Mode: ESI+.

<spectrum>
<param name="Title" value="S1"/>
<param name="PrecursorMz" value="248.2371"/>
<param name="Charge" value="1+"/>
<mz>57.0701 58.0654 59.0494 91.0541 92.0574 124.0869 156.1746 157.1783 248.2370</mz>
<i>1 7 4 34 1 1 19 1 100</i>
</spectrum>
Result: Ion formula C17H30N+; adduct and structure open. Likely class: Benzene and substituted derivatives. It comes off at 4.9 min.
Fragment ions: 58.0654: C3H8N+; 91.0541: C7H7+; 156.1746: C10H22N+; 248.2370: C17H30N+ precursor

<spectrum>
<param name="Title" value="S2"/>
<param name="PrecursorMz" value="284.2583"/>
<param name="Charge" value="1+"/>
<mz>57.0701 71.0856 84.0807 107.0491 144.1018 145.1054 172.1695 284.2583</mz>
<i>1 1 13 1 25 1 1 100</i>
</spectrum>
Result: Ion formula C17H34NO2+; adduct and structure open. It comes off at 4.8 min.
Fragment ions: 57.0701: C4H9+; 84.0807: C5H10N+; 144.1018: C7H14NO2+; 284.2583: C17H34NO2+ precursor

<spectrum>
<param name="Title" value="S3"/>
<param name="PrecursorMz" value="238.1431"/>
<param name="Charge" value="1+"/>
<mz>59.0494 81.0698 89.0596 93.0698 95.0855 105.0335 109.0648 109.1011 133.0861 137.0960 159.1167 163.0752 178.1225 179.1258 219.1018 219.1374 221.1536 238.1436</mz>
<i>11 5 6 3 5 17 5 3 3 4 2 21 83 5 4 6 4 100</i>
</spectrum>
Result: Ion formula C13H20NO3+; adduct and structure open. It comes off at 4.9 min.
Fragment ions: 59.0494: C3H7O+; 81.0698: C6H9+; 95.0855: C7H11+; 105.0335: C7H5O+; 109.0648: C7H9O+; 137.0960: C9H13O+; 163.0752: C10H11O2+; 178.1225: C11H16NO+; 238.1436: C13H20NO3+ precursor

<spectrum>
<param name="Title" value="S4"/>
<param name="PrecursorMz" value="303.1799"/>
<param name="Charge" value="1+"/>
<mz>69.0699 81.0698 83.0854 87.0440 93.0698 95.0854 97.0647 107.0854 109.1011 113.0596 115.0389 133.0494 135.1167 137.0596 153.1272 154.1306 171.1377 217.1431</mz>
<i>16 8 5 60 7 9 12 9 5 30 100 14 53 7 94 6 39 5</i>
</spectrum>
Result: Ion C15H27O6+, likely [M+H]+ of C15H26O6; structure open. It comes off at 4.9 min.
Fragment ions: 69.0699: C5H9+; 81.0698: C6H9+; 83.0854: C6H11+; 87.0440: C4H7O2+; 93.0698: C7H9+; 95.0854: C7H11+; 97.0647: C6H9O+; 107.0854: C8H11+; 109.1011: C8H13+; 113.0596: C6H9O2+; 115.0389: C5H7O3+; 133.0494: C5H9O4+; 135.1167: C10H15+; 137.0596: C8H9O2+; 153.1272: C10H17O+; 171.1377: C10H19O2+; 217.1431: C11H21O4+

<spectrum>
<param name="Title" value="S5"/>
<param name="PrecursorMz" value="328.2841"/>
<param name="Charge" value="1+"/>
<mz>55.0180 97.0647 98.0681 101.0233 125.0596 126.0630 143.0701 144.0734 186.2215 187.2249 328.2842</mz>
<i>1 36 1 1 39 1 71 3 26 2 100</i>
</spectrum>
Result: Ion formula C19H38NO3+; adduct and structure open. It comes off at 4.8 min.
Fragment ions: 97.0647: C6H9O+; 125.0596: C7H9O2+; 143.0701: C7H11O3+; 186.2215: C12H28N+; 328.2842: C19H38NO3+ precursor

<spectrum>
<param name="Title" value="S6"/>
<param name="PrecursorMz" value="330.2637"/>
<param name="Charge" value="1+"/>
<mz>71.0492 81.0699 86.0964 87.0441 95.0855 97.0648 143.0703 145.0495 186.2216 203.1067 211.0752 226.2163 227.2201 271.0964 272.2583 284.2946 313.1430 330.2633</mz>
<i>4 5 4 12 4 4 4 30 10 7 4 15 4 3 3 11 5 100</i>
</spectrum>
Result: Ion formula C18H36NO4+; adduct and structure open. It comes off at 4.8 min.
Fragment ions: 71.0492: C4H7O+; 81.0699: C6H9+; 86.0964: C5H12N+; 87.0441: C4H7O2+; 95.0855: C7H11+; 97.0648: C6H9O+; 143.0703: C7H11O3+; 145.0495: C6H9O4+; 186.2216: C12H28N+; 226.2163: C14H28NO+; 272.2583: C16H34NO2+; 330.2633: C18H36NO4+ precursor

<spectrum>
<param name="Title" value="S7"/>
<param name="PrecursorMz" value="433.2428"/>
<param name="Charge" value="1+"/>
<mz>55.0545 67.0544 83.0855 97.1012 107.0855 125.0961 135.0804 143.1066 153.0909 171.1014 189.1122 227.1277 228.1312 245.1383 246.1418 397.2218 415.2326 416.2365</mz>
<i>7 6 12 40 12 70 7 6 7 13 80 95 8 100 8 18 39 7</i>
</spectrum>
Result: Ion formula probably C21H37O9+. It comes off at 4.8 min.
Fragment ions: 55.0545: C4H7+; 67.0544: C5H7+; 83.0855: C6H11+; 97.1012: C7H13+; 107.0855: C8H11+; 125.0961: C8H13O+; 135.0804: C9H11O+; 143.1066: C8H15O2+; 153.0909: C9H13O2+; 171.1014: C9H15O3+; 189.1122: C9H17O4+; 227.1277: C12H19O4+; 245.1383: C12H21O5+; 397.2218: C21H33O7+; 415.2326: C21H35O8+

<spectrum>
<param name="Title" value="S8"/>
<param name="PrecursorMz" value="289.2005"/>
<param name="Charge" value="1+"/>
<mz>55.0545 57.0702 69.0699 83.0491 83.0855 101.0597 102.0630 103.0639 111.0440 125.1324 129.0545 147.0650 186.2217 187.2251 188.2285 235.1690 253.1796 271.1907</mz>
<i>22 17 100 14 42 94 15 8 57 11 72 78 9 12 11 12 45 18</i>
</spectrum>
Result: Ion C15H29O5+, likely [M+H]+ of C15H28O5; structure open. It comes off at 4.8 min.
Fragment ions: 55.0545: C4H7+; 57.0702: C4H9+; 69.0699: C5H9+; 83.0491: C5H7O+; 83.0855: C6H11+; 101.0597: C5H9O2+; 111.0440: C6H7O2+; 125.1324: C9H17+; 129.0545: C6H9O3+; 147.0650: C6H11O4+; 235.1690: C15H23O2+; 253.1796: C15H25O3+; 271.1907: C15H27O4+
Possible structures for C15H28O5 [M+H]+ (probability): 0.25 6-(9-hydroxynonoxy)-6-oxohexanoic acid, O=C(O)CCCCC(=O)OCCCCCCCCCO; 0.75 something else

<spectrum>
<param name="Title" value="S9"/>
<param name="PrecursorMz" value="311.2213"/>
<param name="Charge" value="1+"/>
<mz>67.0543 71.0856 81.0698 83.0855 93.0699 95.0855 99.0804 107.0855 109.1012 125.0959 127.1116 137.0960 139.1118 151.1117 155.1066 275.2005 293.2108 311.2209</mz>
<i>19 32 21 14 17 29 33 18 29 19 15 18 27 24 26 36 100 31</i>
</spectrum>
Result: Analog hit: 8-hydroxy-8-(3-octyloxiran-2-yl)octanoic acid | CCCCCCCCC1OC1C(O)CCCCCCC(=O)O | [M+H-H2O]+ | delta +13.9793 | +O -H2. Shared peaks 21, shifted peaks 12. That gives C18H31O4+. The formula is firmer than the structure. It comes off at 4.9 min.
Fragment ions: 67.0543: C5H7+; 71.0856: C5H11+; 81.0698: C6H9+; 83.0855: C6H11+; 93.0699: C7H9+; 95.0855: C7H11+; 99.0804: C6H11O+; 107.0855: C8H11+; 109.1012: C8H13+; 125.0959: C8H13O+; 137.0960: C9H13O+; 151.1117: C10H15O+; 155.1066: C9H15O2+; 275.2005: C18H27O2+; 293.2108: C18H29O3+; 311.2209: C18H31O4+ precursor

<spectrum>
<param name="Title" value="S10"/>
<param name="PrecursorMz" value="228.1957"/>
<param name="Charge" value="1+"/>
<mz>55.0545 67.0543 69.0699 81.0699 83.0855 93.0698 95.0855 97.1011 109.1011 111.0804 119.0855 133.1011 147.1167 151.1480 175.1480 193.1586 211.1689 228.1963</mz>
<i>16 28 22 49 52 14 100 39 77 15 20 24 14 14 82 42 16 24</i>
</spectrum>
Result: Ion formula C13H26NO2+; adduct and structure open. Likely class: Fatty Acyls. It comes off at 4.9 min.
Fragment ions: 55.0545: C4H7+; 67.0543: C5H7+; 69.0699: C5H9+; 81.0699: C6H9+; 83.0855: C6H11+; 93.0698: C7H9+; 95.0855: C7H11+; 97.1011: C7H13+; 109.1011: C8H13+; 111.0804: C7H11O+; 119.0855: C9H11+; 133.1011: C10H13+; 147.1167: C11H15+; 151.1480: C11H19+; 175.1480: C13H19+; 193.1586: C13H21O+; 211.1689: C13H23O2+; 228.1963: C13H26NO2+ precursor

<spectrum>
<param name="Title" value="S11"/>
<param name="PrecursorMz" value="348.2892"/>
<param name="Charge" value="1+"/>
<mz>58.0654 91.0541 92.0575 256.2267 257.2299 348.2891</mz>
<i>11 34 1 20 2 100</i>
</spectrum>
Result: Ion C22H38NO2+, likely [M]+ of C22H38NO2; structure open. Likely class: Benzene and substituted derivatives. It comes off at 4.9 min.
Fragment ions: 58.0654: C3H8N+; 91.0541: C7H7+; 256.2267: C15H30NO2+; 348.2891: C22H38NO2+ precursor
Possible structures for C22H38NO2 [M]+ (probability): 0.16 C[N+](C)(CCCCCCCCCCCCC(=O)O)Cc1ccccc1 (in silico); 0.07 Benzyl-(1-methoxycarbonyl-undecyl)-dimethyl-ammonium, CCCCCCCCCCC(C(=O)OC)[N+](C)(C)Cc1ccccc1; 0.77 something else

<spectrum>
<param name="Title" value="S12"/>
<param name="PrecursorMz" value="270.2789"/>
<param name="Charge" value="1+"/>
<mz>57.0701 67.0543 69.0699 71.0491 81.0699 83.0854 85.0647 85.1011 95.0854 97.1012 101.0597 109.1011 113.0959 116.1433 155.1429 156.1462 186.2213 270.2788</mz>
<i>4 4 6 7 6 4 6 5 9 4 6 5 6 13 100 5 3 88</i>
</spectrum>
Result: Ion formula C17H36NO+; adduct and structure open. May be an in-source fragment. It comes off at 4.9 min.
Fragment ions: 67.0543: C5H7+; 69.0699: C5H9+; 71.0491: C4H7O+; 81.0699: C6H9+; 83.0854: C6H11+; 85.0647: C5H9O+; 85.1011: C6H13+; 95.0854: C7H11+; 97.1012: C7H13+; 109.1011: C8H13+; 113.0959: C7H13O+; 116.1433: C7H18N+; 155.1429: C10H19O+; 270.2788: C17H36NO+ precursor

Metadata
Source given for the study: built environment
Acquired on: Q Exactive
Preparation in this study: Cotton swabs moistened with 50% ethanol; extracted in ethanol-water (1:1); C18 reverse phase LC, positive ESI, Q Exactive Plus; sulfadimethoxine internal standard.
Extract: 50% ethanol
Setting: research building
Method: C18 positive ESI Q Exactive Plus
Material: plastic surface swab
Surface location: water_fountain
Study: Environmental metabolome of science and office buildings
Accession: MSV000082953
